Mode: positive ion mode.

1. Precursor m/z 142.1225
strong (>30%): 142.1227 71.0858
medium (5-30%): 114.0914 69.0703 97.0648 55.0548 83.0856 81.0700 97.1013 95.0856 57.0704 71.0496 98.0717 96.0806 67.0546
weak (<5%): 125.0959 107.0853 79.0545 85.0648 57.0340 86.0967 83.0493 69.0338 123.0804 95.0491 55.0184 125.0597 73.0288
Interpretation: The ion is C8H16NO+. Confidence 0.99. Observed at 4 s.
Assigned peaks: 55.0184: C3H3O+ (loss of C5H13N); 55.0548: C4H7+ (loss of C4H9NO); 57.0340: C3H5O+ (loss of C5H11N); 57.0704: C4H9+ (loss of C4H7NO); 67.0546: C5H7+ (loss of C3H9NO); 69.0338: C4H5O+ (loss of C4H11N); 69.0703: C5H9+ (loss of C3H7NO); 71.0496: C4H7O+ (loss of C4H9N); 71.0858: C5H11+ (loss of C3H5NO); 79.0545: C6H7+ (loss of C2H9NO); 81.0700: C6H9+ (loss of C2H7NO); 83.0493: C5H7O+ (loss of C3H9N); 83.0856: C6H11+ (loss of C2H5NO); 85.0648: C5H9O+ (loss of C3H7N); 86.0967: C5H12N+ (loss of C3H4O); 95.0856: C7H11+ (loss of CH5NO); 96.0806: C6H10N+ (loss of C2H6O); 97.0648: C6H9O+ (loss of C2H7N); 97.1013: C7H13+ (loss of CH3NO); 107.0853: C8H11+ (loss of H2O + NH3); 114.0914: C6H12NO+ (loss of C2H4); 142.1227: C8H16NO+ precursor

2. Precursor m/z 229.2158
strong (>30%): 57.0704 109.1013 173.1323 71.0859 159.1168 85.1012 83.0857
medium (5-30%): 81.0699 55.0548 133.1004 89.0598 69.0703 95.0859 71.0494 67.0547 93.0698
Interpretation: C14H29O2+; most likely C14H28O2 as [M+H]+. No structure assigned. Confidence 0.99. Observed at 28 s.
Assigned peaks: 55.0548: C4H7+; 57.0704: C4H9+; 67.0547: C5H7+; 69.0703: C5H9+; 71.0494: C4H7O+; 71.0859: C5H11+; 81.0699: C6H9+; 83.0857: C6H11+; 85.1012: C6H13+; 93.0698: C7H9+; 95.0859: C7H11+; 109.1013: C8H13+

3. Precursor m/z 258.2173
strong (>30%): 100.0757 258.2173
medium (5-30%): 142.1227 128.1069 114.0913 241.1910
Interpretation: C13H28N3O2+; most likely C13H27N3O2 as [M+H]+. No structure assigned. Confidence 0.85. Observed at 34 s.
Candidates for C13H27N3O2 [M+H]+, with the chance of each: CCCC(=O)NCCCCNCCCNC(C)=O (in silico) (0.12); CCCC(=O)NCCCNCCCCNC(C)=O (in silico) (0.07); something else (0.81)
Assigned peaks: 100.0757: C5H10NO+; 114.0913: C6H12NO+; 128.1069: C7H14NO+; 142.1227: C8H16NO+; 241.1910: C13H25N2O2+ (loss of NH3); 258.2173: C13H28N3O2+ precursor

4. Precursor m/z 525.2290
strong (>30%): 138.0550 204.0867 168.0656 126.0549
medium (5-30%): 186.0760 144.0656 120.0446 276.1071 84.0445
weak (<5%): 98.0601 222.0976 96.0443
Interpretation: The ion is C21H37N2O13+. Confidence 0.97. Observed at 37 s.
Assigned peaks: 84.0445: C4H6NO+; 98.0601: C5H8NO+; 120.0446: C7H6NO+; 126.0549: C6H8NO2+; 138.0550: C7H8NO2+; 144.0656: C6H10NO3+; 168.0656: C8H10NO3+; 186.0760: C8H12NO4+; 204.0867: C8H14NO5+; 276.1071: C11H18NO7+

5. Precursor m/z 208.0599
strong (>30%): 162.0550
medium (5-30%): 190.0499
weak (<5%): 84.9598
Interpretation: C10H10NO4+; most likely C10H9NO4 as [M+H]+. No structure assigned. Confidence 0.90. Observed at 37 s.
Assigned peaks: 162.0550: C9H8NO2+ (loss of CH2O2); 190.0499: C10H8NO3+ (loss of H2O)

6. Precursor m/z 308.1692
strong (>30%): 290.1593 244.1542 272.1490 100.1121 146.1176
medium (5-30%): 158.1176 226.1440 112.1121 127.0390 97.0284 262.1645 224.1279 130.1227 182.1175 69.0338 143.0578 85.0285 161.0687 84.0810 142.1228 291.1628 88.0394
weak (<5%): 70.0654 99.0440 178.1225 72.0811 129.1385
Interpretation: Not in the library, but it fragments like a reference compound (CC(C)CC(NC(C=O)C(O)C(O)C(O)CO)C(=O)O) offset by +14.0157 = +CH2. Formula C13H25NO7, [M+H]+. Probably one more CH2 (methylated form or homolog); the site is not known. The scaffold is a hypothesis. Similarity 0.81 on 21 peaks. Observed at 38 s.
Assigned peaks: 85.0285: C4H5O2+; 97.0284: C5H5O2+; 99.0440: C5H7O2+; 100.1121: C6H14N+; 112.1121: C7H14N+; 127.0390: C6H7O3+; 142.1228: C8H16NO+; 146.1176: C7H16NO2+; 158.1176: C8H16NO2+; 178.1225: C11H16NO+; 182.1175: C10H16NO2+; 224.1279: C12H18NO3+ (loss of CH8O4); 226.1440: C12H20NO3+ (loss of CH6O4); 244.1542: C12H22NO4+ (loss of CH2O2 + H2O); 262.1645: C12H24NO5+ (loss of CH2O2); 272.1490: C13H22NO5+ (loss of 2 H2O); 290.1593: C13H24NO6+ (loss of H2O)

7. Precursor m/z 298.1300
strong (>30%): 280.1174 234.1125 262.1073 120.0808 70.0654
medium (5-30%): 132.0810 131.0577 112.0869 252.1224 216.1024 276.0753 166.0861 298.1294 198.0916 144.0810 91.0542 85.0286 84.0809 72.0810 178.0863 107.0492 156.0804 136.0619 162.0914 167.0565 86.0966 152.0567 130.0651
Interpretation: C14H20NO6+; most likely C14H19NO6 as [M+H]+. No structure assigned. Class: Carboxylic acids and derivatives. Confidence 0.94. Observed at 38 s.
Candidates for C14H19NO6 [M+H]+, with the chance of each: O=C(O)C(Cc1ccccc1)NCC1(O)OCC(O)C1O (0.24); O=C(O)C(Cc1ccccc1)NCC(=O)C(O)C(O)CO (0.19); something else (0.57)
Assigned peaks: 70.0654: C4H8N+; 72.0810: C4H10N+; 84.0809: C5H10N+; 85.0286: C4H5O2+; 86.0966: C5H12N+; 91.0542: C7H7+; 107.0492: C7H7O+; 120.0808: C8H10N+; 130.0651: C9H8N+; 132.0810: C9H10N+; 144.0810: C10H10N+; 156.0804: C11H10N+; 162.0914: C10H12NO+; 166.0861: C9H12NO2+; 178.0863: C10H12NO2+; 198.0916: C13H12NO+; 216.1024: C13H14NO2+ (loss of CH6O4); 234.1125: C13H16NO3+ (loss of CH2O2 + H2O); 252.1224: C13H18NO4+ (loss of CH2O2); 262.1073: C14H16NO4+ (loss of 2 H2O); 280.1174: C14H18NO5+ (loss of H2O); 298.1294: C14H20NO6+ precursor

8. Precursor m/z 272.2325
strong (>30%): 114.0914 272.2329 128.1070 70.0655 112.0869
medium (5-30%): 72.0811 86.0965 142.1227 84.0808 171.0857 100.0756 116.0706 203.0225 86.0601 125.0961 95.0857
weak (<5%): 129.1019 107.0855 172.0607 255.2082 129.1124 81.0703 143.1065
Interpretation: The ion is C14H30N3O2+. Confidence 0.98. Observed at 53 s.
Assigned peaks: 70.0655: C4H8N+; 72.0811: C4H10N+; 84.0808: C5H10N+; 86.0601: C4H8NO+; 86.0965: C5H12N+; 95.0857: C7H11+; 100.0756: C5H10NO+; 107.0855: C8H11+; 112.0869: C5H10N3+; 114.0914: C6H12NO+; 116.0706: C5H10NO2+; 128.1070: C7H14NO+; 129.1019: C6H13N2O+; 142.1227: C8H16NO+; 255.2082: C14H27N2O2+ (loss of NH3); 272.2329: C14H30N3O2+ precursor

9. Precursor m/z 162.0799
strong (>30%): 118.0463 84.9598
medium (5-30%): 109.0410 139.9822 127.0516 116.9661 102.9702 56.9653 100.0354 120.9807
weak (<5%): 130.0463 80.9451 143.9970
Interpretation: Unassigned. Observed at 57 s.

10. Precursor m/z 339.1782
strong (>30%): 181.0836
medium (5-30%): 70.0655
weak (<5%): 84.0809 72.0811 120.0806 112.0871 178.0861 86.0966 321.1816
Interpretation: Unassigned. Observed at 62 s.

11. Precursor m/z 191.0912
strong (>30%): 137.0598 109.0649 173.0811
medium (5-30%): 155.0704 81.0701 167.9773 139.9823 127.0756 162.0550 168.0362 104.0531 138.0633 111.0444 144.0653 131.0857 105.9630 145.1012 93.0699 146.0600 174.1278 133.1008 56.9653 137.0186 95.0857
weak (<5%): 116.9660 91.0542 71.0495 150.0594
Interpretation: C8H15O5+; most likely C8H14O5 as [M+H]+. No structure assigned. Confidence 0.92. Observed at 66 s.
Assigned peaks: 71.0495: C4H7O+; 81.0701: C6H9+; 91.0542: C7H7+; 93.0699: C7H9+ (loss of CH6O5); 95.0857: C7H11+ (loss of CH4O5); 109.0649: C7H9O+ (loss of CH6O4); 111.0444: C6H7O2+ (loss of C2H8O3); 127.0756: C7H11O2+ (loss of CH2O2 + H2O); 137.0598: C8H9O2+ (loss of 3 H2O); 155.0704: C8H11O3+ (loss of 2 H2O); 173.0811: C8H13O4+ (loss of H2O)

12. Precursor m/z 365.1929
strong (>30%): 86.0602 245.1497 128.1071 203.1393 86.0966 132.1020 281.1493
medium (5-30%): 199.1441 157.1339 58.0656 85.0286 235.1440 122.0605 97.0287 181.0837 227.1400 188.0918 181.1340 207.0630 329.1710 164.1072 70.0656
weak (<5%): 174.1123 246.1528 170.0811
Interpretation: C15H29N2O8+; most likely C15H28N2O8 as [M+H]+. No structure assigned. Class: Carboxylic acids and derivatives. Confidence 0.96. Observed at 69 s.
Assigned peaks: 58.0656: C3H8N+; 70.0656: C4H8N+; 85.0286: C4H5O2+; 86.0602: C4H8NO+; 86.0966: C5H12N+; 97.0287: C5H5O2+; 122.0605: C7H8NO+; 128.1071: C7H14NO+; 132.1020: C6H14NO2+; 157.1339: C8H17N2O+; 164.1072: C10H14NO+; 170.0811: C8H12NO3+; 174.1123: C8H16NO3+; 181.1340: C10H17N2O+; 188.0918: C8H14NO4+; 199.1441: C10H19N2O2+; 203.1393: C9H19N2O3+; 227.1400: C11H19N2O3+; 235.1440: C13H19N2O2+; 245.1497: C11H21N2O4+; 281.1493: C14H21N2O4+ (loss of CH8O4); 329.1710: C15H25N2O6+ (loss of 2 H2O)

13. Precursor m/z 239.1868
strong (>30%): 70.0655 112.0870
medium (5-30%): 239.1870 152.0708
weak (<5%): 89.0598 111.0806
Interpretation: No confident match or formula. Observed at 91 s.

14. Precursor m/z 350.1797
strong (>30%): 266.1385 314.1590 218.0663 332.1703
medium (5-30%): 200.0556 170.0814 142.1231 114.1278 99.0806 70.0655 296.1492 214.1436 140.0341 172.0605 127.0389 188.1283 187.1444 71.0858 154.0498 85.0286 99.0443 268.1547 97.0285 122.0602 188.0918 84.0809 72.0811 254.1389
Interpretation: C15H28NO8+; most likely C15H27NO8 as [M+H]+. No structure assigned. Confidence 0.97. Observed at 92 s.
Assigned peaks: 70.0655: C4H8N+; 71.0858: C5H11+; 72.0811: C4H10N+; 84.0809: C5H10N+; 85.0286: C4H5O2+; 97.0285: C5H5O2+; 99.0443: C5H7O2+; 99.0806: C6H11O+; 114.1278: C7H16N+; 122.0602: C7H8NO+; 127.0389: C6H7O3+; 140.0341: C6H6NO3+; 142.1231: C8H16NO+; 154.0498: C7H8NO3+; 170.0814: C8H12NO3+; 172.0605: C7H10NO4+; 188.0918: C8H14NO4+; 188.1283: C9H18NO3+; 214.1436: C11H20NO3+; 218.0663: C8H12NO6+; 254.1389: C13H20NO4+ (loss of C2H8O4); 266.1385: C14H20NO4+ (loss of CH8O4); 268.1547: C14H22NO4+ (loss of CH6O4); 296.1492: C15H22NO5+ (loss of 3 H2O); 314.1590: C15H24NO6+ (loss of 2 H2O); 332.1703: C15H26NO7+ (loss of H2O)

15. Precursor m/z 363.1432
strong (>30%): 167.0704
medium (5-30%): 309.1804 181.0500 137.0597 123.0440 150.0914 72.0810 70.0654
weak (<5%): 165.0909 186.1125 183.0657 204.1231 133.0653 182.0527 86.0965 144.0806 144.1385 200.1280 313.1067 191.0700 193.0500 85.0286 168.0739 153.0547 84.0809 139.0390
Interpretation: C19H23O7+; most likely C19H22O7 as [M+H]+. No structure assigned. Confidence 0.91. Observed at 93 s.
Assigned peaks: 123.0440: C7H7O2+; 133.0653: C9H9O+; 137.0597: C8H9O2+; 165.0909: C10H13O2+; 167.0704: C9H11O3+; 181.0500: C9H9O4+; 183.0657: C9H11O4+

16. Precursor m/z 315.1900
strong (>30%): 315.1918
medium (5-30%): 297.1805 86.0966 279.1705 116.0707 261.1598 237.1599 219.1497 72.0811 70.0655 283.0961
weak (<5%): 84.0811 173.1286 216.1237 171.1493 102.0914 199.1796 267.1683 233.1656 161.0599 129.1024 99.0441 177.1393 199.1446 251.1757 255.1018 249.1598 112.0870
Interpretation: The ion is C15H27N2O5+. Confidence 0.97. Observed at 93 s.
Assigned peaks: 70.0655: C4H8N+; 72.0811: C4H10N+; 84.0811: C5H10N+; 86.0966: C5H12N+; 99.0441: C5H7O2+; 102.0914: C5H12NO+; 116.0707: C5H10NO2+; 129.1024: C6H13N2O+; 161.0599: C10H9O2+; 171.1493: C9H19N2O+; 173.1286: C8H17N2O2+; 177.1393: C11H17N2+; 199.1446: C10H19N2O2+; 199.1796: C11H23N2O+; 216.1237: C10H18NO4+ (loss of C5H9NO); 219.1497: C13H19N2O+ (loss of C2H8O4); 233.1656: C14H21N2O+ (loss of CH6O4); 237.1599: C13H21N2O2+ (loss of C2H6O3); 249.1598: C14H21N2O2+ (loss of CH6O3); 251.1757: C14H23N2O2+ (loss of CH2O2 + H2O); 261.1598: C15H21N2O2+ (loss of 3 H2O); 279.1705: C15H23N2O3+ (loss of 2 H2O); 297.1805: C15H25N2O4+ (loss of H2O); 315.1918: C15H27N2O5+ precursor

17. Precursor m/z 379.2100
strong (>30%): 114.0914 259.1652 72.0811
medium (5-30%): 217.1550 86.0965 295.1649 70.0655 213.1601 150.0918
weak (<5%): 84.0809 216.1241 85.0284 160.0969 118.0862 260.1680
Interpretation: C16H31N2O8+; most likely C16H30N2O8 as [M+H]+. No structure assigned. Class: Carboxylic acids and derivatives. Confidence 0.98. Observed at 110 s.
Assigned peaks: 70.0655: C4H8N+; 72.0811: C4H10N+; 84.0809: C5H10N+; 85.0284: C4H5O2+; 86.0965: C5H12N+; 114.0914: C6H12NO+; 150.0918: C9H12NO+; 160.0969: C7H14NO3+; 213.1601: C11H21N2O2+; 216.1241: C10H18NO4+; 217.1550: C10H21N2O3+; 259.1652: C12H23N2O4+; 295.1649: C15H23N2O4+ (loss of CH8O4)

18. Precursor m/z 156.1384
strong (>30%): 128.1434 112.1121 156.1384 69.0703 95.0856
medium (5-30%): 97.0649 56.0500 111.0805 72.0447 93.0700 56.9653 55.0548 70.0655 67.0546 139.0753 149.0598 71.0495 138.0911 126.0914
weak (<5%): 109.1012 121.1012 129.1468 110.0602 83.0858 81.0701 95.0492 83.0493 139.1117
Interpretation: The ion is C9H18NO+. Confidence 0.98. Observed at 111 s.
Assigned peaks: 55.0548: C4H7+; 56.0500: C3H6N+; 67.0546: C5H7+ (loss of C4H11NO); 69.0703: C5H9+ (loss of C4H9NO); 70.0655: C4H8N+ (loss of C5H10O); 71.0495: C4H7O+ (loss of C5H11N); 72.0447: C3H6NO+ (loss of C6H12); 81.0701: C6H9+ (loss of C3H9NO); 83.0493: C5H7O+ (loss of C4H11N); 83.0858: C6H11+ (loss of C3H7NO); 93.0700: C7H9+ (loss of C2H9NO); 95.0856: C7H11+ (loss of C2H7NO); 97.0649: C6H9O+ (loss of C3H9N); 109.1012: C8H13+ (loss of CH5NO); 111.0805: C7H11O+ (loss of C2H7N); 112.1121: C7H14N+ (loss of C2H4O); 126.0914: C7H12NO+ (loss of C2H6); 128.1434: C8H18N+ (loss of CO); 139.1117: C9H15O+ (loss of NH3); 156.1384: C9H18NO+ precursor

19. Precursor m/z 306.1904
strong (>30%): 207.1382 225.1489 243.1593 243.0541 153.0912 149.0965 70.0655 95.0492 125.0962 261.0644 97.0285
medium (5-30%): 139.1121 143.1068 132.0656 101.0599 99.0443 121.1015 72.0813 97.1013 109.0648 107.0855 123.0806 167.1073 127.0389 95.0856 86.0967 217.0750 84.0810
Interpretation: The ion is C14H28NO6+. This ion alone may not settle the call. Confidence 0.95. Observed at 121 s.
Assigned peaks: 70.0655: C4H8N+; 72.0813: C4H10N+; 84.0810: C5H10N+; 86.0967: C5H12N+; 95.0492: C6H7O+; 95.0856: C7H11+; 97.0285: C5H5O2+; 97.1013: C7H13+; 99.0443: C5H7O2+; 101.0599: C5H9O2+; 107.0855: C8H11+; 109.0648: C7H9O+; 127.0389: C6H7O3+; 132.0656: C5H10NO3+; 139.1121: C9H15O+; 143.1068: C8H15O2+; 149.0965: C10H13O+; 153.0912: C9H13O2+; 167.1073: C10H15O2+; 207.1382: C13H19O2+ (loss of CH9NO4); 225.1489: C13H21O3+ (loss of CH7NO3); 243.1593: C13H23O4+ (loss of CH5NO2)

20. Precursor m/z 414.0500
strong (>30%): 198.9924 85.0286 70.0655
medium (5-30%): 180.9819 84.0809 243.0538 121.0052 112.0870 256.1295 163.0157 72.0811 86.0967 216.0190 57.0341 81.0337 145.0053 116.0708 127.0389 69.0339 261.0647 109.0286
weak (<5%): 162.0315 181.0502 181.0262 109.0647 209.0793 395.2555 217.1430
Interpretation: The ion is C12H23Cl3NO8+. Class: Organooxygen compounds. Confidence 1.00. Observed at 122 s.
Assigned peaks: 57.0341: C3H5O+; 69.0339: C4H5O+; 81.0337: C5H5O+; 85.0286: C4H5O2+; 109.0286: C6H5O2+; 121.0052: C4H6ClO2+; 127.0389: C6H7O3+; 145.0053: C6H6ClO2+; 163.0157: C6H8ClO3+; 180.9819: C6H7Cl2O2+; 198.9924: C6H9Cl2O3+; 216.0190: C6H12Cl2NO3+; 243.0538: C9H17Cl2O3+; 256.1295: C10H23ClNO4+; 261.0647: C9H19Cl2O4+

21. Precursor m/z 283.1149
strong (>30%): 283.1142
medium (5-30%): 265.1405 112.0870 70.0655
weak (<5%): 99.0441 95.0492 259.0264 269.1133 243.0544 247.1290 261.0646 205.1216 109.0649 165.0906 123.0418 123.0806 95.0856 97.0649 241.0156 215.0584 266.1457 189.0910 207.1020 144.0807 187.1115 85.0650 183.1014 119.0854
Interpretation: Unknown. Observed at 122 s.

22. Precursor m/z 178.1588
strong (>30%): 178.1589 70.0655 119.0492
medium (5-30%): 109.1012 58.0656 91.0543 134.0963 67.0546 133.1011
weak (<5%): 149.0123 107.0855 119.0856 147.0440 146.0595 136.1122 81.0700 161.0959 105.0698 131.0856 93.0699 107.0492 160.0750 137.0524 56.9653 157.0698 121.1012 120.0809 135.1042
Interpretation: The ion is C12H20N+. Confidence 0.99. Observed at 127 s.
Assigned peaks: 58.0656: C3H8N+; 67.0546: C5H7+; 70.0655: C4H8N+; 81.0700: C6H9+ (loss of C6H11N); 91.0543: C7H7+ (loss of C5H13N); 93.0699: C7H9+ (loss of C5H11N); 105.0698: C8H9+ (loss of C4H11N); 107.0855: C8H11+ (loss of C4H9N); 109.1012: C8H13+ (loss of C4H7N); 119.0856: C9H11+ (loss of C3H9N); 120.0809: C8H10N+ (loss of C4H10); 134.0963: C9H12N+ (loss of C3H8); 136.1122: C9H14N+ (loss of C3H6); 178.1589: C12H20N+ precursor

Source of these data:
Organism or sample type: Homo sapiens
MS platform: Q Exactive
Study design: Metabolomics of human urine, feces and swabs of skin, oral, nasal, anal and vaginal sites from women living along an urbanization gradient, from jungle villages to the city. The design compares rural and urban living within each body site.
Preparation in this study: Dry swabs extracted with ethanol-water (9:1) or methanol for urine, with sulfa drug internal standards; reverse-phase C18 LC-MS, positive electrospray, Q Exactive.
Sample: method: C18 positive ESI, Q Exactive; clinical group: healthy; material: feces; extract: ethanol-water (9:1)
Data set: Amerindians UrbanizationGradient
MassIVE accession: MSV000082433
